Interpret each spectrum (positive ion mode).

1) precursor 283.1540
**major (over 20%)** 79.0548 [C6H7+], 89.0603 [C4H9O2+], 93.0704 [C7H9+], 97.0653 [C6H9O+], 131.0856 [C10H11+], 159.0805, 173.0961 [C12H13O+], 201.0910 [C13H13O2+ (C2H10O3 lost)], 205.1222 [C13H17O2+ (C2H6O3 lost)], 233.1171 [C14H17O3+ (CH6O2 lost)]
Annotation?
Ion C15H23O5+, likely [M+H]+ of C15H22O5; structure open. Confidence 0.95. RT 5.6 min.

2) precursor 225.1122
**major (over 20%)** 147.0804 [C10H11O+ (C2H6O3 lost)], 165.0909 [C10H13O2+ (C2H4O2 lost)]
**minor (up to 20%)** 85.0289 [C4H5O2+], 109.1014 [C8H13+], 119.0857 [C9H11+], 123.0806, 156.0933, 171.1167, 189.1272, 207.1378
What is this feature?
Ion C12H17O4+, likely [M+H]+ of C12H16O4; structure open. Confidence 0.92. RT 5.7 min.

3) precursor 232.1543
**major (over 20%)** 95.0860 [C7H11+], 97.0652 [C6H9O+], 119.0857 [C9H11+], 123.0806, 129.0911 [C7H13O2+], 137.0961 [C9H13O+ (C2H9NO3 lost)], 155.1066 [C9H15O2+ (C2H7NO2 lost)], 157.0858 [C8H13O3+ (C3H9NO lost)], 165.0910 [C10H13O2+ (CH9NO2 lost)], 215.1277 [C11H19O4+ (NH3 lost)]
Identity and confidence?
Ion formula C11H22NO4+; adduct and structure open. Confidence 1.00. RT 5.7 min.

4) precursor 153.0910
**major (over 20%)** 111.0443 [C6H7O2+ (C3H6 lost)], 153.0909 [precursor]
**minor (up to 20%)** 79.0548, 83.0497 [C5H7O+ (C4H6O lost)], 93.0703 [C7H9+ (C2H4O2 lost)], 107.0858 [C8H11+ (CH2O2 lost)], 111.0806 [C7H11O+ (C2H2O lost)], 125.0962 [C8H13O+ (CO lost)], 135.0804 [C9H11O+ (H2O lost)]
Annotation?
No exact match. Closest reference: 2-Methyl-5-(prop-1-en-2-yl)cyclohex-3-enone, C=C(C)C1C=CC(C)C(=O)C1 ([M+H]+ 151.1117), shifted by +1.9793 (+O -CH2). Formula C9H12O2, [M+H]+. RT 5.7 min.

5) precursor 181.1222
**major (over 20%)** 123.0806, 163.1116 [C11H15O+ (H2O lost)]
**minor (up to 20%)** 83.0497 [C5H7O+ (C6H10O lost)], 93.0703 [C7H9+ (C4H8O2 lost)], 97.0652, 107.0858 [C8H11+ (C3H6O2 lost)], 121.1014, 125.0598 [C7H9O2+ (C4H8 lost)], 135.1168 [C10H15+ (CH2O2 lost)], 181.1220 [precursor]
Which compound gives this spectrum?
Ion formula C11H17O2+; adduct and structure open. Confidence 1.00. RT 5.8 min.

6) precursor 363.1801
**major (over 20%)** 191.0702 [C11H11O3+], 229.0856 [C14H13O3+], 253.0978, 261.1486 [C16H21O3+], 285.1482 [C18H21O3+ (C2H6O3 lost)], 295.1076, 303.1591 [C18H23O4+ (C2H4O2 lost)], 313.1178, 345.1695 [C20H25O5+ (H2O lost)], 363.1813 [precursor]
Which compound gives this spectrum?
Ion formula C20H27O6+; adduct and structure open. Confidence 0.99. RT 5.8 min.

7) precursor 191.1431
**major (over 20%)** 91.0547 [C7H7+], 105.0703 [C8H9+ (C5H10O lost)], 107.0859 [C8H11+ (C5H8O lost)], 119.0857 [C9H11+ (C4H8O lost)], 121.1014, 131.0856 [C10H11+ (C3H8O lost)], 143.0856 [C11H11+ (C2H8O lost)], 145.1012 [C11H13+ (C2H6O lost)], 158.1090 [C12H14+•], 173.1324 [C13H17+ (H2O lost)]
What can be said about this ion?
Ion formula C13H19O+; adduct and structure open. Confidence 1.00. RT 5.9 min.

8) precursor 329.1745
**major (over 20%)** 119.0858 [C9H11+], 145.1012 [C11H13+], 157.1011 [C12H13+], 265.1588 [C19H21O+ (CH2O2 + H2O lost)], 269.1538 [C18H21O2+ (C2H4O2 lost)], 283.1693 [C19H23O2+ (CH2O2 lost)], 293.1533 [C20H21O2+ (2 H2O lost)], 311.1641 [C20H23O3+ (H2O lost)], 329.1762 [precursor]
**minor (up to 20%)** 223.1485 [C17H19+]
Identity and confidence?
The ion is best explained as C20H25O4+. RT 5.9 min.

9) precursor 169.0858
**major (over 20%)** 109.0651 [C7H9O+ (C2H4O2 lost)], 169.0858 [precursor]
**minor (up to 20%)** 81.0704 [C6H9+ (C3H4O3 lost)], 95.0859 [C7H11+ (C2H2O3 lost)], 109.1014, 111.0443 [C6H7O2+ (C3H6O lost)], 123.0806, 123.1169, 126.0312 [C6H6O3+•], 127.0390 [C6H7O3+ (C3H6 lost)]
Best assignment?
Ion C9H13O3+, likely [M+H]+ of C9H12O3; structure open. Confidence 0.80. RT 6.0 min.
Possible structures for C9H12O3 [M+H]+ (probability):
3-methyl-2-(3-oxobutyl)-2H-furan-5-one, CC(=O)CCC1OC(=O)C=C1C 0.13
3,5-dimethyl-5-(2-oxopropyl)furan-2-one, CC(=O)CC1(C)C=C(C)C(=O)O1 0.13
CC(=O)CCC1=C(C)COC1=O (in silico) 0.05
not listed 0.69

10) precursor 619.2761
**major (over 20%)** 241.1337 [C15H17N2O+], 315.1338 [C17H19N2O4+], 317.1495 [C17H21N2O4+], 436.2233 [C25H30N3O4+], 480.2130 [C26H30N3O6+], 557.2762 [C32H37N4O5+ (CH2O3 lost)], 575.2866 [C32H39N4O6+ (CO2 lost)], 619.2739 [precursor]
**minor (up to 20%)** 86.0970 [C5H12N+], 601.2656 [C33H37N4O7+ (H2O lost)]
Annotation?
Ion C33H39N4O8+, likely [M+H]+ of C33H38N4O8; structure open. Class: Tetrapyrroles and derivatives. Confidence 0.98. RT 6.0 min.

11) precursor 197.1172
**major (over 20%)** 105.0702 [C8H9+ (C3H8O3 lost)], 109.1014 [C8H13+ (C3H4O3 lost)], 119.0857 [C9H11+ (C2H6O3 lost)], 123.0805, 137.0598 [C8H9O2+ (C3H8O lost)], 137.0960 [C9H13O+ (C2H4O2 lost)], 165.0909 [C10H13O2+ (CH4O lost)], 179.1065 [C11H15O2+ (H2O lost)], 197.1171 [precursor]
**minor (up to 20%)** 95.0859 [C7H11+]
What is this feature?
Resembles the [M+H]+ spectrum of Methyl jasmonate (CCC=CCC1C(=O)CCC1CC(=O)OC, m/z 225.1485); the precursor differs by -C2H4. So [M+H]+ of C11H16O3. The scaffold is a hypothesis. RT 6.0 min.

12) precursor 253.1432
**major (over 20%)** 113.0600 [C6H9O2+], 123.0806, 133.1012, 135.0804 [C9H11O+], 175.1117 [C12H15O+ (C2H6O3 lost)], 189.1273 [C13H17O+ (CH2O2 + H2O lost)], 193.1222 [C12H17O2+ (C2H4O2 lost)], 217.1223 [C14H17O2+ (2 H2O lost)], 235.1327 [C14H19O3+ (H2O lost)], 253.1422 [precursor]
Identity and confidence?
Level 3: related to the [M+H-H2O]+ ion of artemisinin, CC1CCC2C(C)C(=O)OC3OC4(C)CCC1C32OO4, with -C (-12.0000 Da). That gives C14H21O4+. Treat the relationship as a lead only. RT 6.0 min.

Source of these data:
Source given for the study: environmental samples
Mass spectrometer: Q Exactive
This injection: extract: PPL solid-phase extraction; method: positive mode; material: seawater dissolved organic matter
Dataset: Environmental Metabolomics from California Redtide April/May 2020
